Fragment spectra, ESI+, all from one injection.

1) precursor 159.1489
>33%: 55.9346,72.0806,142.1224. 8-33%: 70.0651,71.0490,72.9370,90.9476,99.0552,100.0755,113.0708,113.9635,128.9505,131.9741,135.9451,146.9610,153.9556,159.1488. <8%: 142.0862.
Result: Ion C8H19N2O+, likely [M+H]+ of C8H18N2O; structure open. Estimated probability 0.98. Eluted at 65 s.
Annotated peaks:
- 70.0651: C4H8N+ (C4H11NO lost)
- 71.0490: C4H7O+ (C4H12N2 lost)
- 72.0806: C4H10N+ (C4H9NO lost)
- 100.0755: C5H10NO+ (C3H9N lost)
- 142.1224: C8H16NO+ (NH3 lost)
- 159.1488: C8H19N2O+ (precursor)
Chance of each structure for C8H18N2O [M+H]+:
- 0.30 putrescine-C4:0, CCCC(=O)NCCCCN
- 0.70 other

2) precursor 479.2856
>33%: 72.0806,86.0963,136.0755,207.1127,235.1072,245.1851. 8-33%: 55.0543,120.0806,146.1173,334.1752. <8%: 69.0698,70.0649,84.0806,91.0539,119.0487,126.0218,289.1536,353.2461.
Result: Ion C24H39N4O6+, likely [M+H]+ of C24H38N4O6; structure open. Likely class: Polypeptides. Estimated probability 0.99. Eluted at 278 s.
Annotated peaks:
- 55.0543: C4H7+
- 69.0698: C5H9+
- 70.0649: C4H8N+
- 72.0806: C4H10N+
- 84.0806: C5H10N+
- 86.0963: C5H12N+
- 91.0539: C7H7+
- 119.0487: C8H7O+
- 120.0806: C8H10N+
- 136.0755: C8H10NO+
- 146.1173: C7H16NO2+
- 207.1127: C11H15N2O2+
- 235.1072: C12H15N2O3+
- 245.1851: C12H25N2O3+
- 289.1536: C16H21N2O3+ (C8H18N2O3 lost)
- 334.1752: C17H24N3O4+ (C7H15NO2 lost)

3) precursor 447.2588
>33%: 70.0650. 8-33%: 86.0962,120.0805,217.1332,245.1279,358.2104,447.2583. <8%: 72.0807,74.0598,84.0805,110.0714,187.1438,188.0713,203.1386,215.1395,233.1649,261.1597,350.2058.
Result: Ion C23H35N4O5+, likely [M+H]+ of C23H34N4O5; structure open. Likely class: Polypeptides. Estimated probability 1.00. Eluted at 251 s.
Annotated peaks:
- 70.0650: C4H8N+
- 86.0962: C5H12N+
- 120.0805: C8H10N+
- 203.1386: C9H19N2O3+
- 217.1332: C13H17N2O+
- 245.1279: C14H17N2O2+
- 358.2104: C20H28N3O3+ (C3H7NO2 lost)
- 447.2583: C23H35N4O5+ (precursor)
Chance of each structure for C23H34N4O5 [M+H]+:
- 0.08 CC(C)CC(NC(=O)C(Cc1ccccc1)NC(=O)C1CCCN1)C(=O)NC(C)C(=O)O (in silico)
- 0.07 CCC(C)C(NC(=O)C(Cc1ccccc1)NC(=O)C1CCCN1)C(=O)NC(C)C(=O)O (in silico)
- 0.85 other

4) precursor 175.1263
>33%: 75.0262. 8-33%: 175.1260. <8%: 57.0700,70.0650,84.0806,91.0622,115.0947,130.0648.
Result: Ion C8H19N2S+, likely [M+H]+ of C8H18N2S; structure open. Estimated probability 0.95. Eluted at 190 s.
Annotated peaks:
- 75.0262: C3H7S+ (C5H12N2 lost)
- 175.1260: C8H19N2S+ (precursor)

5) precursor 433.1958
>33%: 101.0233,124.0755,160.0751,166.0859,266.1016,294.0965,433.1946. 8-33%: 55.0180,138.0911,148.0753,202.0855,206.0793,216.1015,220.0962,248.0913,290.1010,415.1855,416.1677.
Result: The ion is C22H29N2O7+. Estimated probability 0.96. Eluted at 305 s.
Annotated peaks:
- 55.0180: C3H3O+
- 101.0233: C4H5O3+
- 124.0755: C7H10NO+
- 138.0911: C8H12NO+
- 148.0753: C9H10NO+
- 160.0751: C10H10NO+
- 166.0859: C9H12NO2+
- 202.0855: C12H12NO2+
- 216.1015: C13H14NO2+
- 220.0962: C12H14NO3+
- 248.0913: C13H14NO4+ (C9H15NO3 lost)
- 266.1016: C13H16NO5+ (C9H13NO2 lost)
- 290.1010: C15H16NO5+ (C7H13NO2 lost)
- 294.0965: C14H16NO6+ (C8H13NO lost)
- 415.1855: C22H27N2O6+ (H2O lost)
- 433.1946: C22H29N2O7+ (precursor)

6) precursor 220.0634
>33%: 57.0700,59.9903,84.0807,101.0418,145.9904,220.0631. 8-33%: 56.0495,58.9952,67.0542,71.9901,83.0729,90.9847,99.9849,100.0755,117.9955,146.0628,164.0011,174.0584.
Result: Ion C8H14NO4S+, likely [M+H]+ of C8H13NO4S; structure open. Estimated probability 0.98. Eluted at 266 s.
Annotated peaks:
- 56.0495: C3H6N+ (C5H8O4S lost)
- 57.0700: C4H9+ (C4H5NO4S lost)
- 58.9952: C2H3S+ (C6H11NO4 lost)
- 59.9903: CH2NS+ (C7H12O4 lost)
- 67.0542: C5H7+ (C3H7NO4S lost)
- 71.9901: C2H2NS+ (C6H12O4 lost)
- 84.0807: C5H10N+ (C3H4O4S lost)
- 90.9847: C2H3O2S+ (C6H11NO2 lost)
- 99.9849: C3H2NOS+ (C5H12O3 lost)
- 100.0755: C5H10NO+ (C3H4O3S lost)
- 101.0418: C5H9S+ (C3H5NO4 lost)
- 117.9955: C3H4NO2S+ (C5H10O2 lost)
- 145.9904: C4H4NO3S+ (C4H10O lost)
- 146.0628: C6H12NOS+ (C2H2O3 lost)
- 164.0011: C4H6NO4S+ (C4H8 lost)
- 174.0584: C7H12NO2S+ (CH2O2 lost)
- 220.0631: C8H14NO4S+ (precursor)

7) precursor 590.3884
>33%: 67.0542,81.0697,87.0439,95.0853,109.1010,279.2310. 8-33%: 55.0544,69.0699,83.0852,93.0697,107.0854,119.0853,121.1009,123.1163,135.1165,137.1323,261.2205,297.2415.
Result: Ion C30H56NO10+, likely [M+NH4]+ of C30H52O10; structure open. Estimated probability 0.76. Eluted at 418 s.
Annotated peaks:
- 55.0544: C4H7+
- 67.0542: C5H7+
- 69.0699: C5H9+
- 81.0697: C6H9+
- 83.0852: C6H11+
- 87.0439: C4H7O2+
- 93.0697: C7H9+
- 95.0853: C7H11+
- 107.0854: C8H11+
- 109.1010: C8H13+
- 119.0853: C9H11+
- 121.1009: C9H13+
- 123.1163: C9H15+
- 135.1165: C10H15+
- 137.1323: C10H17+
- 261.2205: C18H29O+
- 279.2310: C18H31O2+
- 297.2415: C18H33O3+

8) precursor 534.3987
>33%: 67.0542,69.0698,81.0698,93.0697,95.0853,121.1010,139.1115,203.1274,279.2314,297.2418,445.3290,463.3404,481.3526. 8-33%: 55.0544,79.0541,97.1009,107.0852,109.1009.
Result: Ion C28H56NO8+, likely [M+NH4]+ of C28H52O8; structure open. Likely class: Fatty Acyls. Estimated probability 0.99. Eluted at 407 s.
Annotated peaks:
- 55.0544: C4H7+
- 67.0542: C5H7+
- 69.0698: C5H9+
- 79.0541: C6H7+
- 81.0698: C6H9+
- 93.0697: C7H9+
- 95.0853: C7H11+
- 97.1009: C7H13+
- 107.0852: C8H11+
- 109.1009: C8H13+
- 121.1010: C9H13+
- 139.1115: C9H15O+
- 203.1274: C10H19O4+
- 279.2314: C18H31O2+
- 297.2418: C18H33O3+
- 445.3290: C28H45O4+ (H11NO4 lost)
- 463.3404: C28H47O5+ (H9NO3 lost)
- 481.3526: C28H49O6+ (2 H2O + NH3 lost)

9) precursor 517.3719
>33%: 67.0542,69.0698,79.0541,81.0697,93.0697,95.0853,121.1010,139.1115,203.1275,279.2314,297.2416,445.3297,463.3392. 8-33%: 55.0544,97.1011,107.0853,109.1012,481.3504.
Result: Ion C28H53O8+, likely [M+H]+ of C28H52O8; structure open. Likely class: Fatty Acyls. Estimated probability 0.97. Eluted at 406 s.
Annotated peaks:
- 55.0544: C4H7+
- 67.0542: C5H7+
- 69.0698: C5H9+
- 79.0541: C6H7+
- 81.0697: C6H9+
- 93.0697: C7H9+
- 95.0853: C7H11+
- 97.1011: C7H13+
- 107.0853: C8H11+
- 109.1012: C8H13+
- 121.1010: C9H13+
- 139.1115: C9H15O+
- 203.1275: C10H19O4+
- 279.2314: C18H31O2+
- 297.2416: C18H33O3+
- 445.3297: C28H45O4+ (H8O4 lost)
- 463.3392: C28H47O5+ (3 H2O lost)
- 481.3504: C28H49O6+ (2 H2O lost)

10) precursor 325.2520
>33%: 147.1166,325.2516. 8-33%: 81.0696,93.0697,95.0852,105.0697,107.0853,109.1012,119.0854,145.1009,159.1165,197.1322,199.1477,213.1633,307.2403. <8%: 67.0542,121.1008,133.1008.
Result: The ion is C23H33O+. Estimated probability 0.99. Eluted at 386 s.
Annotated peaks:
- 67.0542: C5H7+
- 81.0696: C6H9+
- 93.0697: C7H9+
- 95.0852: C7H11+
- 105.0697: C8H9+
- 107.0853: C8H11+
- 109.1012: C8H13+
- 119.0854: C9H11+
- 121.1008: C9H13+
- 133.1008: C10H13+ (C13H20O lost)
- 145.1009: C11H13+ (C12H20O lost)
- 147.1166: C11H15+ (C12H18O lost)
- 159.1165: C12H15+ (C11H18O lost)
- 197.1322: C15H17+ (C8H16O lost)
- 199.1477: C15H19+ (C8H14O lost)
- 213.1633: C16H21+ (C7H12O lost)
- 307.2403: C23H31+ (H2O lost)
- 325.2516: C23H33O+ (precursor)

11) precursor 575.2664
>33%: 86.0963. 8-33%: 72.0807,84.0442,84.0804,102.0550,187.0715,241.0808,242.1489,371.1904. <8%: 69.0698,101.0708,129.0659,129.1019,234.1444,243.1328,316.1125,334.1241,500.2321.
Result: Ion C23H39N6O11+, likely [M+H]+ of C23H38N6O11; structure open. Likely class: Polypeptides. Estimated probability 0.97. Eluted at 179 s.
Annotated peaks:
- 69.0698: C5H9+
- 72.0807: C4H10N+
- 84.0442: C4H6NO+
- 84.0804: C5H10N+
- 86.0963: C5H12N+
- 101.0708: C4H9N2O+
- 102.0550: C4H8NO2+
- 129.0659: C5H9N2O2+
- 129.1019: C6H13N2O+
- 241.0808: C10H13N2O5+
- 242.1489: C11H20N3O3+
- 243.1328: C11H19N2O4+
- 316.1125: C12H18N3O7+
- 334.1241: C12H20N3O8+
- 500.2321: C21H34N5O9+ (C2H5NO2 lost)

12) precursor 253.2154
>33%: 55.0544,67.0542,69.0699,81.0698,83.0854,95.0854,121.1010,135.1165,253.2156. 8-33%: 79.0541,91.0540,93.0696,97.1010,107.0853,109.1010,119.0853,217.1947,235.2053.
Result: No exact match. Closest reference: FA 18:1;O2 ([M+H-H2O]+ 297.2424), shifted by -44.0262 (-C2H4O). Ion formula C16H29O2+. The formula is firmer than the structure. Eluted at 511 s.
Annotated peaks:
- 55.0544: C4H7+ (C12H22O2 lost)
- 67.0542: C5H7+ (C11H22O2 lost)
- 69.0699: C5H9+ (C11H20O2 lost)
- 79.0541: C6H7+ (C10H22O2 lost)
- 81.0698: C6H9+ (C10H20O2 lost)
- 83.0854: C6H11+ (C10H18O2 lost)
- 91.0540: C7H7+ (C9H22O2 lost)
- 93.0696: C7H9+ (C9H20O2 lost)
- 95.0854: C7H11+ (C9H18O2 lost)
- 97.1010: C7H13+ (C9H16O2 lost)
- 107.0853: C8H11+ (C8H18O2 lost)
- 109.1010: C8H13+ (C8H16O2 lost)
- 119.0853: C9H11+ (C7H18O2 lost)
- 121.1010: C9H13+ (C7H16O2 lost)
- 135.1165: C10H15+ (C6H14O2 lost)
- 217.1947: C16H25+ (2 H2O lost)
- 235.2053: C16H27O+ (H2O lost)
- 253.2156: C16H29O2+ (precursor)

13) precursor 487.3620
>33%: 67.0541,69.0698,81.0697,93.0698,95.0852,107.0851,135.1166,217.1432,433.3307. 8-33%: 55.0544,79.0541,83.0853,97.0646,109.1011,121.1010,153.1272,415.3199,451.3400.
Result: Ion C27H51O7+, likely [M+H]+ of C27H50O7; structure open. Likely class: Fatty Acyls. Estimated probability 0.95. Eluted at 433 s.
Annotated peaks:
- 55.0544: C4H7+
- 67.0541: C5H7+
- 69.0698: C5H9+
- 79.0541: C6H7+
- 81.0697: C6H9+
- 83.0853: C6H11+
- 93.0698: C7H9+
- 95.0852: C7H11+
- 97.0646: C6H9O+
- 107.0851: C8H11+
- 109.1011: C8H13+
- 121.1010: C9H13+
- 135.1166: C10H15+
- 153.1272: C10H17O+
- 217.1432: C11H21O4+
- 415.3199: C27H43O3+ (H8O4 lost)
- 433.3307: C27H45O4+ (3 H2O lost)
- 451.3400: C27H47O5+ (2 H2O lost)

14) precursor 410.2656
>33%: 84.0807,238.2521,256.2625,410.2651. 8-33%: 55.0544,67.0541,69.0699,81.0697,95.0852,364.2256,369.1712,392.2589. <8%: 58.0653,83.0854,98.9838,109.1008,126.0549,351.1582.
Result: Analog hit: LPE O-16:1 | [M+H]+ | delta -28.0313 | -C2H4. That gives C19H40NO6P ([M+H]+). Treat the relationship as a lead only. Eluted at 420 s.
Annotated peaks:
- 55.0544: C4H7+
- 67.0541: C5H7+
- 69.0699: C5H9+
- 81.0697: C6H9+
- 83.0854: C6H11+
- 84.0807: C5H10N+
- 95.0852: C7H11+
- 98.9838: H4O4P+
- 238.2521: C16H32N+ (C3H9O6P lost)
- 256.2625: C16H34NO+ (C3H7O5P lost)
- 410.2651: C19H41NO6P+ (precursor)

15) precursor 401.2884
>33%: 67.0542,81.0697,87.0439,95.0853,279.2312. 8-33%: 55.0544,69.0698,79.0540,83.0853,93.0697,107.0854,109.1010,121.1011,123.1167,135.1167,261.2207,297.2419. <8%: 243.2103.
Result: Best ion formula, uncertain: C22H41O6+. Estimated probability 0.69. Eluted at 397 s.
Annotated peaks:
- 55.0544: C4H7+
- 67.0542: C5H7+
- 69.0698: C5H9+
- 79.0540: C6H7+
- 81.0697: C6H9+
- 83.0853: C6H11+
- 87.0439: C4H7O2+
- 93.0697: C7H9+
- 95.0853: C7H11+
- 107.0854: C8H11+
- 109.1010: C8H13+
- 121.1011: C9H13+
- 123.1167: C9H15+
- 135.1167: C10H15+
- 279.2312: C18H31O2+ (C4H10O4 lost)
- 297.2419: C18H33O3+ (C4H8O3 lost)

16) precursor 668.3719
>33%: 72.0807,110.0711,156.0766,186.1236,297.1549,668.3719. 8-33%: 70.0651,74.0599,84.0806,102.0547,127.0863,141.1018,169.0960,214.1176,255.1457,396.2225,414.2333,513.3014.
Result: Ion C29H50N9O9+, likely [M+H]+ of C29H49N9O9; structure open. Estimated probability 0.91. Eluted at 196 s.
Annotated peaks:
- 70.0651: C4H8N+
- 72.0807: C4H10N+
- 74.0599: C3H8NO+
- 84.0806: C5H10N+
- 102.0547: C4H8NO2+
- 110.0711: C5H8N3+
- 127.0863: C6H11N2O+
- 141.1018: C7H13N2O+
- 156.0766: C6H10N3O2+
- 169.0960: C8H13N2O2+
- 186.1236: C8H16N3O2+
- 214.1176: C9H16N3O3+
- 414.2333: C18H32N5O6+
- 513.3014: C23H41N6O7+ (C6H9N3O2 lost)
- 668.3719: C29H50N9O9+ (precursor)
Chance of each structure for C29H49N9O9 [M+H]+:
- 0.15 CC(C)C(NC(=O)C(N)CC(N)=O)C(=O)NC(C(=O)NC(C(=O)NC(C(=O)NC(Cc1cnc[nH]1)C(=O)O)C(C)C)C(C)C)C(C)O (in silico)
- 0.85 other

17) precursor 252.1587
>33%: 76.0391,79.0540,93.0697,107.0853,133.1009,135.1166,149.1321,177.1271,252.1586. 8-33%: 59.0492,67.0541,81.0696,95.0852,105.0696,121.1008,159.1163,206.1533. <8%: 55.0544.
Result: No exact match. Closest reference: Dihydrojasmonic Acid, CCCCCC1C(=O)CCC1CC(=O)O ([M+H-H2O]+ 195.1380), shifted by +57.0215 (+C2H3NO). Ion formula C14H22NO3+. Probably a glycine residue added; the site is not known. Treat the relationship as a lead only. Eluted at 279 s.
Annotated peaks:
- 55.0544: C4H7+ (C10H15NO3 lost)
- 67.0541: C5H7+ (C9H15NO3 lost)
- 79.0540: C6H7+ (C8H15NO3 lost)
- 81.0696: C6H9+ (C8H13NO3 lost)
- 93.0697: C7H9+ (C7H13NO3 lost)
- 95.0852: C7H11+ (C7H11NO3 lost)
- 105.0696: C8H9+ (C6H13NO3 lost)
- 107.0853: C8H11+ (C6H11NO3 lost)
- 121.1008: C9H13+ (C5H9NO3 lost)
- 133.1009: C10H13+ (C4H9NO3 lost)
- 135.1166: C10H15+ (C4H7NO3 lost)
- 149.1321: C11H17+ (C3H5NO3 lost)
- 159.1163: C12H15+ (C2H7NO3 lost)
- 177.1271: C12H17O+ (C2H5NO2 lost)
- 206.1533: C13H20NO+ (CH2O2 lost)
- 252.1586: C14H22NO3+ (precursor)

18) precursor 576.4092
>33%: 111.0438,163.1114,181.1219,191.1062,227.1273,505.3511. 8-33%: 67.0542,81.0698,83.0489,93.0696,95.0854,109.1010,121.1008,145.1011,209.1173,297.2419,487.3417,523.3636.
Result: Ion C30H58NO9+, likely [M+NH4]+ of C30H54O9; structure open. Estimated probability 0.97. Eluted at 387 s.
Annotated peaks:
- 67.0542: C5H7+
- 81.0698: C6H9+
- 83.0489: C5H7O+
- 93.0696: C7H9+
- 95.0854: C7H11+
- 109.1010: C8H13+
- 111.0438: C6H7O2+
- 121.1008: C9H13+
- 145.1011: C11H13+
- 163.1114: C11H15O+
- 181.1219: C11H17O2+
- 191.1062: C12H15O2+
- 209.1173: C12H17O3+
- 227.1273: C12H19O4+
- 297.2419: C18H33O3+
- 487.3417: C30H47O5+ (H11NO4 lost)
- 505.3511: C30H49O6+ (H9NO3 lost)
- 523.3636: C30H51O7+ (2 H2O + NH3 lost)

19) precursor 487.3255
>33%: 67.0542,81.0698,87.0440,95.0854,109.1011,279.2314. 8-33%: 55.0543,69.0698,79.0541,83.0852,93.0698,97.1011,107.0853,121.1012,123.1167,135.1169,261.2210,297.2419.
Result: Formula C26H46O8 ([M+H]+), rings plus double bonds: 4. No structure assigned. Eluted at 409 s.
Annotated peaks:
- 55.0543: C4H7+
- 67.0542: C5H7+
- 69.0698: C5H9+
- 79.0541: C6H7+
- 81.0698: C6H9+
- 83.0852: C6H11+
- 87.0440: C4H7O2+
- 93.0698: C7H9+
- 95.0854: C7H11+
- 97.1011: C7H13+
- 107.0853: C8H11+
- 109.1011: C8H13+
- 121.1012: C9H13+
- 123.1167: C9H15+
- 135.1169: C10H15+
- 261.2210: C18H29O+
- 279.2314: C18H31O2+
- 297.2419: C18H33O3+ (C8H14O5 lost)

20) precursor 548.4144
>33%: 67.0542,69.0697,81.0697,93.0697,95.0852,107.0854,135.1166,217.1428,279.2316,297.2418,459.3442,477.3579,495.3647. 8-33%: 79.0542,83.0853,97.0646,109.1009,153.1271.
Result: Ion C29H58NO8+, likely [M+NH4]+ of C29H54O8; structure open. Estimated probability 0.97. Eluted at 421 s.
Annotated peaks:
- 67.0542: C5H7+
- 69.0697: C5H9+
- 79.0542: C6H7+
- 81.0697: C6H9+
- 83.0853: C6H11+
- 93.0697: C7H9+
- 95.0852: C7H11+
- 97.0646: C6H9O+
- 107.0854: C8H11+
- 109.1009: C8H13+
- 135.1166: C10H15+
- 153.1271: C10H17O+
- 217.1428: C11H21O4+
- 279.2316: C18H31O2+
- 297.2418: C18H33O3+
- 459.3442: C29H47O4+ (H11NO4 lost)
- 477.3579: C29H49O5+ (H9NO3 lost)

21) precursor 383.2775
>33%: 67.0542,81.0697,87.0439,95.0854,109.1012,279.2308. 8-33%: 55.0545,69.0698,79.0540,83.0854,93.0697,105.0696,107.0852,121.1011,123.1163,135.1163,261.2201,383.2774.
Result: Level 3: related to MG 18:3, with +CH2O (+30.0106 Da). Ion C22H39O5+, neutral C22H38O5. The formula is firmer than the structure. Eluted at 397 s.
Annotated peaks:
- 55.0545: C4H7+
- 67.0542: C5H7+
- 69.0698: C5H9+
- 79.0540: C6H7+
- 81.0697: C6H9+
- 83.0854: C6H11+
- 87.0439: C4H7O2+
- 93.0697: C7H9+
- 95.0854: C7H11+
- 105.0696: C8H9+
- 107.0852: C8H11+
- 109.1012: C8H13+
- 121.1011: C9H13+
- 123.1163: C9H15+
- 135.1163: C10H15+
- 261.2201: C18H29O+ (C4H10O4 lost)
- 383.2774: C22H39O5+ (precursor)

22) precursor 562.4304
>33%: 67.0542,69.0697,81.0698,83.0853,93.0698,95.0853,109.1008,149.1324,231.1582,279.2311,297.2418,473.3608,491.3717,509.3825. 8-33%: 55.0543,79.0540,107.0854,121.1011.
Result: Ion C30H60NO8+, likely [M+NH4]+ of C30H56O8; structure open. Estimated probability 0.99. Eluted at 433 s.
Annotated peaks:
- 55.0543: C4H7+
- 67.0542: C5H7+
- 69.0697: C5H9+
- 79.0540: C6H7+
- 81.0698: C6H9+
- 83.0853: C6H11+
- 93.0698: C7H9+
- 95.0853: C7H11+
- 107.0854: C8H11+
- 109.1008: C8H13+
- 121.1011: C9H13+
- 149.1324: C11H17+
- 231.1582: C12H23O4+
- 279.2311: C18H31O2+
- 297.2418: C18H33O3+
- 473.3608: C30H49O4+ (H11NO4 lost)
- 491.3717: C30H51O5+ (H9NO3 lost)
- 509.3825: C30H53O6+ (2 H2O + NH3 lost)

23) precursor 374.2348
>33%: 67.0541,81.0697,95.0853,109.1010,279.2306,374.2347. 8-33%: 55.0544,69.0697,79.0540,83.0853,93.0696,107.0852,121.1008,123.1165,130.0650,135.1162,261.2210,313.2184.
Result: Best formula C19H35NO4S as [M+H]+; not identified further. Eluted at 294 s.
Annotated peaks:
- 55.0544: C4H7+
- 67.0541: C5H7+
- 69.0697: C5H9+
- 79.0540: C6H7+
- 81.0697: C6H9+
- 83.0853: C6H11+
- 93.0696: C7H9+
- 95.0853: C7H11+
- 107.0852: C8H11+
- 109.1010: C8H13+
- 121.1008: C9H13+
- 123.1165: C9H15+
- 130.0650: C9H8N+
- 135.1162: C10H15+
- 261.2210: C18H29O+ (CH7NO3S lost)
- 279.2306: C18H31O2+ (CH5NO2S lost)
- 313.2184: C18H33O2S+ (CH3NO2 lost)
- 374.2347: C19H36NO4S+ (precursor)

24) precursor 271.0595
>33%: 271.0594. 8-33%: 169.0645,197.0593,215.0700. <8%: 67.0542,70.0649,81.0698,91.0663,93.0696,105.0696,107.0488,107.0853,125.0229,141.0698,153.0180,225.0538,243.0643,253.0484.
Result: Precursor ion composition C15H11O5+; no structure assigned. Eluted at 267 s.
Annotated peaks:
- 107.0488: C7H7O+ (C8H4O4 lost)
- 125.0229: C6H5O3+ (C9H6O2 lost)
- 141.0698: C11H9+ (C4H2O5 lost)
- 153.0180: C7H5O4+ (C8H6O lost)
- 169.0645: C12H9O+ (C3H2O4 lost)
- 197.0593: C13H9O2+ (C2H2O3 lost)
- 215.0700: C13H11O3+ (C2O2 lost)
- 225.0538: C14H9O3+ (CH2O2 lost)
- 243.0643: C14H11O4+ (CO lost)
- 253.0484: C15H9O4+ (H2O lost)
- 271.0594: C15H11O5+ (precursor)

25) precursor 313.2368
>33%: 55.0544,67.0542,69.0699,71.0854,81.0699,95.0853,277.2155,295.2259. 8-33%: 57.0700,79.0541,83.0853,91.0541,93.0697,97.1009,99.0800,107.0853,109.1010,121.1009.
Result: Level 3: related to the [M+H-H2O]+ ion of 16-hydroxypalmitic acid, O=C(O)CCCCCCCCCCCCCCCO, with +C2H2O2 (+58.0055 Da). Ion formula C18H33O4+. The scaffold is a hypothesis. Eluted at 410 s.
Annotated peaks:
- 55.0544: C4H7+
- 57.0700: C4H9+
- 67.0542: C5H7+
- 69.0699: C5H9+
- 71.0854: C5H11+
- 79.0541: C6H7+
- 81.0699: C6H9+
- 83.0853: C6H11+
- 91.0541: C7H7+
- 93.0697: C7H9+
- 95.0853: C7H11+
- 97.1009: C7H13+
- 99.0800: C6H11O+
- 107.0853: C8H11+
- 109.1010: C8H13+
- 121.1009: C9H13+ (C9H20O4 lost)
- 277.2155: C18H29O2+ (2 H2O lost)
- 295.2259: C18H31O3+ (H2O lost)

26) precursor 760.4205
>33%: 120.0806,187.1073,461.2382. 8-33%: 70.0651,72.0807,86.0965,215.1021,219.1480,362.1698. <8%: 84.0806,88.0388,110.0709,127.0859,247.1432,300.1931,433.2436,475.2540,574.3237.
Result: Ion C37H58N7O10+, likely [M+H]+ of C37H57N7O10; structure open. Estimated probability 0.97. Eluted at 282 s.
Annotated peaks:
- 70.0651: C4H8N+
- 72.0807: C4H10N+
- 86.0965: C5H12N+
- 120.0806: C8H10N+
- 127.0859: C6H11N2O+
- 187.1073: C8H15N2O3+
- 215.1021: C9H15N2O4+
- 219.1480: C13H19N2O+
- 362.1698: C18H24N3O5+
- 574.3237: C29H44N5O7+ (C8H14N2O3 lost)

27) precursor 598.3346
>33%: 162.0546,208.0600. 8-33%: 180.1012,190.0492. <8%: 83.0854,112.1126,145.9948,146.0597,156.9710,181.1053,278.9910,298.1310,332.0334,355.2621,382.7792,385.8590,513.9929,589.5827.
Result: No annotation. Eluted at 372 s.

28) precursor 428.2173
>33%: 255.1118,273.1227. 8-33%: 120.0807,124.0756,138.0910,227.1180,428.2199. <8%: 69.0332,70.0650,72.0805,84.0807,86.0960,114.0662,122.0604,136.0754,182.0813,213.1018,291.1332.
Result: The ion is C23H30N3O5+. Estimated probability 0.97. Eluted at 257 s.
Annotated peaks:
- 70.0650: C4H8N+
- 86.0960: C5H12N+
- 120.0807: C8H10N+
- 124.0756: C7H10NO+
- 136.0754: C8H10NO+
- 138.0910: C8H12NO+
- 213.1018: C13H13N2O+
- 227.1180: C14H15N2O+
- 255.1118: C15H15N2O2+ (C8H15NO3 lost)
- 273.1227: C15H17N2O3+ (C8H13NO2 lost)
- 291.1332: C15H19N2O4+ (C8H11NO lost)
- 428.2199: C23H30N3O5+ (precursor)

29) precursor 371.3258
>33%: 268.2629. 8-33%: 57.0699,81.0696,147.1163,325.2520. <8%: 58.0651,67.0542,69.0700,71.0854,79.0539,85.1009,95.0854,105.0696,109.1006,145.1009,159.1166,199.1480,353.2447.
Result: C21H43N2O3, [M]+: Myristamidopropyl betaine or an isomer (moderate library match). CCCCCCCCCCCCCC(=O)NCCC[N+](C)(C)CC(=O)O The spectrum does not place double bonds or branches. Eluted at 400 s.
Annotated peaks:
- 57.0699: C4H9+
- 67.0542: C5H7+
- 69.0700: C5H9+
- 71.0854: C5H11+
- 81.0696: C6H9+
- 85.1009: C6H13+
- 95.0854: C7H11+
- 109.1006: C8H13+
- 268.2629: C17H34NO+ (C4H9NO2 lost)

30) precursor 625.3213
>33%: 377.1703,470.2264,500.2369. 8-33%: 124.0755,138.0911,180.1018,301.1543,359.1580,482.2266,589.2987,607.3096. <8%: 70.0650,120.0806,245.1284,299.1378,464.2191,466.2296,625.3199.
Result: Ion C33H45N4O8+, likely [M+H]+ of C33H44N4O8; structure open. Likely class: Tetrapyrroles and derivatives. Estimated probability 0.93. Eluted at 295 s.
Annotated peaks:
- 70.0650: C4H8N+
- 120.0806: C8H10N+
- 124.0755: C7H10NO+
- 138.0911: C8H12NO+
- 180.1018: C10H14NO2+
- 245.1284: C14H17N2O2+
- 299.1378: C17H19N2O3+
- 301.1543: C17H21N2O3+
- 359.1580: C19H23N2O5+
- 377.1703: C19H25N2O6+
- 470.2264: C25H32N3O6+ (C8H13NO2 lost)
- 482.2266: C26H32N3O6+ (C7H13NO2 lost)
- 500.2369: C26H34N3O7+ (C7H11NO lost)
- 589.2987: C33H41N4O6+ (2 H2O lost)
- 607.3096: C33H43N4O7+ (H2O lost)
- 625.3199: C33H45N4O8+ (precursor)

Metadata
Organism or sample type: Mus musculus
Instrument: Q Exactive
Material: feces
Extract: 70% methanol
Genotype: heterozygous Baat knockout
Project: BAAT knockout mouse metabolome
